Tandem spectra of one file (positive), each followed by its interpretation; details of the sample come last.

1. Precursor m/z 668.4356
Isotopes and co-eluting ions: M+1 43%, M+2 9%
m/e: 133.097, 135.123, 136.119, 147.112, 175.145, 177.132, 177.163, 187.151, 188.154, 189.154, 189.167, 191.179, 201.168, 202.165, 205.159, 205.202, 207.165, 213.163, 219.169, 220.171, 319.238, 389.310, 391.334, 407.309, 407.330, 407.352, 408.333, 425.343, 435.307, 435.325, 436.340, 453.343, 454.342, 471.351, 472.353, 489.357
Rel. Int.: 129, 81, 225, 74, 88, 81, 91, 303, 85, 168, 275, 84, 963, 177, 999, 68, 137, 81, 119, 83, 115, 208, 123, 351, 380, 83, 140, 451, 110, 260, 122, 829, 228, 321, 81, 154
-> The ion is C36H62NO10+. Class: Prenol lipids. Confidence 0.92. Eluted at 0.3 min. Collision energy 20.
Peaks: 177.163 = C13H21+; 191.179 = C14H23+; 205.159 = C14H21O+; 213.163 = C16H21+; 220.171 = C14H22NO+; 407.352 = C26H47O3+; 425.343 = C29H45O2+; 435.307 = C26H43O5+; 436.340 = C26H46NO4+; 453.343 = C23H49O8+; 454.342 = C22H48NO8+; 489.357 = C30H49O5+

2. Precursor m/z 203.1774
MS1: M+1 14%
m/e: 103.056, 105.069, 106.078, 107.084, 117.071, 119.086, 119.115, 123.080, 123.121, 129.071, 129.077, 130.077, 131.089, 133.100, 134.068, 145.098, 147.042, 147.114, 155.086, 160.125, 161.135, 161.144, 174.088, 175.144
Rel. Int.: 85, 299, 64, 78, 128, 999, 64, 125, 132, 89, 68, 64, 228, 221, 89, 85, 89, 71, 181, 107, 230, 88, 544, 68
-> The ion is C15H23+. Confidence 0.94. Eluted at 0.4 min. Collision energy 20.
Peaks: 103.056 = C8H7+; 105.069 = C8H9+; 107.084 = C8H11+; 117.071 = C9H9+; 119.086 = C9H11+; 133.100 = C10H13+
Structure candidates, most likely first: 0.28 Calamenene, Cc1ccc2c(c1)C(C(C)C)CCC2C as [M+H]+; 0.07 alpha-curcumene, CC(C)=CCCC(C)c1ccc(C)cc1 as [M+H]+; 0.03 C=C1CCC(C(C)C)=CC2C1CCC2(C)O as [M+H-H2O]+; 0.62 none of these

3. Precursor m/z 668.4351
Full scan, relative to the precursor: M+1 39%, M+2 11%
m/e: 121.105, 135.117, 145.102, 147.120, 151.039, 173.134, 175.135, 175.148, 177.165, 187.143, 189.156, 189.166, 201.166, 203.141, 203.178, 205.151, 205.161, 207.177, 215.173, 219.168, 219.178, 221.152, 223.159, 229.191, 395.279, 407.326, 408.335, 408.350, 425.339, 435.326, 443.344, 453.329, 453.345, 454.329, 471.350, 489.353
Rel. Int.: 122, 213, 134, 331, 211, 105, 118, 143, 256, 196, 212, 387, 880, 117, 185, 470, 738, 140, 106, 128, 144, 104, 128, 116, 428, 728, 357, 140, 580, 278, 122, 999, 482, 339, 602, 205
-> The ion is C36H62NO10+. Confidence 0.93. Eluted at 0.4 min. Collision energy 20.
Peaks: 135.117 = C10H15+; 145.102 = C11H13+; 151.039 = C8H7O3+; 173.134 = C13H17+; 175.148 = C13H19+; 177.165 = C13H21+; 203.141 = C14H19O+; 203.178 = C15H23+; 205.161 = C14H21O+; 221.152 = C14H21O2+; 395.279 = C23H39O5+; 408.335 = C21H46NO6+; 408.350 = C25H46NO3+; 425.339 = C29H45O2+; 471.350 = C30H47O4+; 489.353 = C30H49O5+

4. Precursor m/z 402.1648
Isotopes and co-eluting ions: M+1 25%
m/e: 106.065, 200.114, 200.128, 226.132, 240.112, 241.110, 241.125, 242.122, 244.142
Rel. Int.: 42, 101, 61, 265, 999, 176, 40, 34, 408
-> No confident match or formula. Eluted at 0.4 min. Collision energy 20.

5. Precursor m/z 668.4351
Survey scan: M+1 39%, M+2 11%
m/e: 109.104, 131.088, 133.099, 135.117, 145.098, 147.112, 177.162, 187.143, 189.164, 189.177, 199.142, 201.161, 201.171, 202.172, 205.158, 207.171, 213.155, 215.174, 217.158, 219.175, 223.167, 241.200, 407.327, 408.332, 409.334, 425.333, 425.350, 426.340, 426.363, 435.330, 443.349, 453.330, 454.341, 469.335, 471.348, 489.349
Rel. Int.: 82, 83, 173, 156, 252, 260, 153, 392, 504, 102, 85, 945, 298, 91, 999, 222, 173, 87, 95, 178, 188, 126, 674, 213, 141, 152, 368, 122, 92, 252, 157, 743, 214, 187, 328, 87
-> The ion is C36H62NO10+. Confidence 0.94. Eluted at 0.4 min. Collision energy 20.
Peaks: 135.117 = C10H15+; 177.162 = C13H21+; 189.164 = C14H21+; 205.158 = C14H21O+; 217.158 = C15H21O+; 219.175 = C15H23O+; 223.167 = C14H23O2+; 426.340 = C28H44NO2+; 426.363 = C25H48NO4+; 435.330 = C23H47O7+; 443.349 = C29H47O3+; 454.341 = C22H48NO8+; 469.335 = C23H49O9+; 471.348 = C30H47O4+

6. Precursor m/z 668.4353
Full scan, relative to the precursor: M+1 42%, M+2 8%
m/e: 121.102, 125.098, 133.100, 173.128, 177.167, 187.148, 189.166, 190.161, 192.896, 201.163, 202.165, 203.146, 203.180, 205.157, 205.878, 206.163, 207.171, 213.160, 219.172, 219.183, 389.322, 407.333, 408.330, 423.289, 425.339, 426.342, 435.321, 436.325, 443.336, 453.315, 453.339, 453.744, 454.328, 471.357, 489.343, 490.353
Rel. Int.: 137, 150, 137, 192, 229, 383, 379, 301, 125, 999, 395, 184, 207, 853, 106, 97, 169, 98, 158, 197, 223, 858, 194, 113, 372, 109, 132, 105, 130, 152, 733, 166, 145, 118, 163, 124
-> The ion is C36H62NO10+. Confidence 0.91. Eluted at 0.4 min. Collision energy 20.
Peaks: 121.102 = C9H13+; 125.098 = C8H13O+; 133.100 = C10H13+; 187.148 = C14H19+; 190.161 = C13H20N+; 201.163 = C15H21+; 203.180 = C15H23+; 205.157 = C14H21O+; 219.172 = C15H23O+; 407.333 = C22H47O6+; 408.330 = C21H46NO6+; 425.339 = C29H45O2+; 436.325 = C22H46NO7+; 443.336 = C25H47O6+; 453.339 = C23H49O8+; 489.343 = C26H49O8+; 490.353 = C29H48NO5+

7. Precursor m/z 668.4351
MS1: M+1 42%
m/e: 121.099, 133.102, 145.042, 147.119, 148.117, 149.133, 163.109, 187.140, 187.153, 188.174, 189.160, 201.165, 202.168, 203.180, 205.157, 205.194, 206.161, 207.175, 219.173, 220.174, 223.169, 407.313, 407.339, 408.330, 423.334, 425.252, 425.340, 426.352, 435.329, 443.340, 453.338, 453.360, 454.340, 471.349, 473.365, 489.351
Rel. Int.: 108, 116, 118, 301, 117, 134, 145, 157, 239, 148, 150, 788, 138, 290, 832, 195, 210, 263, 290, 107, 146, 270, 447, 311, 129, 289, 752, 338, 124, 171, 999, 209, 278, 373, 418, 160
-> Best ion formula, uncertain: C36H62NO10+. Confidence 0.88. Eluted at 0.4 min. Collision energy 20.
Peaks: 133.102 = C10H13+; 149.133 = C11H17+; 201.165 = C15H21+; 203.180 = C15H23+; 205.157 = C14H21O+; 205.194 = C15H25+; 207.175 = C14H23O+; 219.173 = C15H23O+; 223.169 = C14H23O2+; 407.313 = C25H43O4+; 408.330 = C21H46NO6+; 425.252 = C23H37O7+; 425.340 = C29H45O2+; 435.329 = C23H47O7+; 453.338 = C23H49O8+; 453.360 = C27H49O5+; 471.349 = C30H47O4+

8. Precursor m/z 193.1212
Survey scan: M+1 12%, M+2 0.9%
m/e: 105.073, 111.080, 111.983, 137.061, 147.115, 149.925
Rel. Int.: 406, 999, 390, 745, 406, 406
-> The ion is C12H17O2+. Confidence 0.97. Eluted at 0.5 min. Collision energy 20.
Peaks: 111.080 = C7H11O+; 137.061 = C8H9O2+
Structure candidates for C12H16O2 [M+H]+, most likely first: 0.44 ibufenac, CC(C)Cc1ccc(CC(=O)O)cc1; 0.56 none of these

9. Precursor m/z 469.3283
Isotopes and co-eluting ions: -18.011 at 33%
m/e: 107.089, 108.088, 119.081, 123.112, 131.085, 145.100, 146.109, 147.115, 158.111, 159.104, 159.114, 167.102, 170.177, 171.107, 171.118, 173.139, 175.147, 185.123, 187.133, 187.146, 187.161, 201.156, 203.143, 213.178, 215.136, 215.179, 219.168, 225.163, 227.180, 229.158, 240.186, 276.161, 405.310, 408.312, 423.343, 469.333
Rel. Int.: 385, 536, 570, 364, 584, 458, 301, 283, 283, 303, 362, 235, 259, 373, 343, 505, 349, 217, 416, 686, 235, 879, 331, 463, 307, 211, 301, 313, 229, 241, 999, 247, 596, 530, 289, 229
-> No confident match or formula. Eluted at 0.5 min. Collision energy 20.

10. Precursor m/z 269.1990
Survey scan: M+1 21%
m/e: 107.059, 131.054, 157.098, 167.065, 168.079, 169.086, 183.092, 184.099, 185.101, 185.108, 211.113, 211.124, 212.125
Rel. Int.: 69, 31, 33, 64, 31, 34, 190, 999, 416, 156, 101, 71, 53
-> Best structure, with high confidence: 6PPD, CC(C)CC(C)Nc1ccc(Nc2ccccc2)cc1 (C18H24N2, [M+H]+). Confidence 0.92. Eluted at 0.6 min. Collision energy 20.
Peaks: 183.092 = C12H11N2+; 185.108 = C12H13N2+; 211.124 = C14H15N2+ (*C(C)Nc1ccc(Nc2ccccc2)cc1)
Structure candidates for C18H24N2 [M+H]+, most likely first: 0.92 6PPD, CC(C)CC(C)Nc1ccc(Nc2ccccc2)cc1; 0.08 none of these

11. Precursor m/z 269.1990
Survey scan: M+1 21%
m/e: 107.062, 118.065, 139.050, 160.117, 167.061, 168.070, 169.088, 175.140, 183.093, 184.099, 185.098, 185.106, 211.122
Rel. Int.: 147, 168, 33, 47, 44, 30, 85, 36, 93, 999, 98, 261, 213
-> Best structure, with high confidence: 6PPD, CC(C)CC(C)Nc1ccc(Nc2ccccc2)cc1 (C18H24N2, [M+H]+). Confidence 0.91. Eluted at 0.6 min. Collision energy 20.
Peaks: 107.062 = C6H7N2+; 118.065 = C8H8N+; 183.093 = C12H11N2+; 185.106 = C12H13N2+; 211.122 = C14H15N2+ (*C(C)Nc1ccc(Nc2ccccc2)cc1)
Structure candidates for C18H24N2 [M+H]+, most likely first: 0.91 6PPD, CC(C)CC(C)Nc1ccc(Nc2ccccc2)cc1; 0.09 none of these

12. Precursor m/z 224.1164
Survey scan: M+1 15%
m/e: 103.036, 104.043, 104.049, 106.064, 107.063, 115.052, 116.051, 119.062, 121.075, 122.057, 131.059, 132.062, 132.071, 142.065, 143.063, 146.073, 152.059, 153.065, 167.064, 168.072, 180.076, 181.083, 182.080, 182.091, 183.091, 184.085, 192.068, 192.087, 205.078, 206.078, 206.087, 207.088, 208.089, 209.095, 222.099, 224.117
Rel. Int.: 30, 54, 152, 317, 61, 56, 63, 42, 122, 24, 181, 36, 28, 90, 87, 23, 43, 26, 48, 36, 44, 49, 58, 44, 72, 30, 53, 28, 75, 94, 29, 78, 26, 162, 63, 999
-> The ion is C14H14N3+. Confidence 1.00. Eluted at 0.7 min. Collision energy 20.
Peaks: 104.049 = C7H6N+; 106.064 = C7H8N+; 116.051 = C8H6N+; 121.075 = C7H9N2+; 131.059 = C8H7N2+; 142.065 = C10H8N+; 146.073 = C8H8N3+; 183.091 = C12H11N2+; 184.085 = C11H10N3+; 224.117 = precursor

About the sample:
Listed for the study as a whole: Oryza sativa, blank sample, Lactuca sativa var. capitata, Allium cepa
Acquired on: Waters Xevo G2 Q-Tof
Sample metadata: organism: Fragaria x ananassa; tissue: calyx
Project: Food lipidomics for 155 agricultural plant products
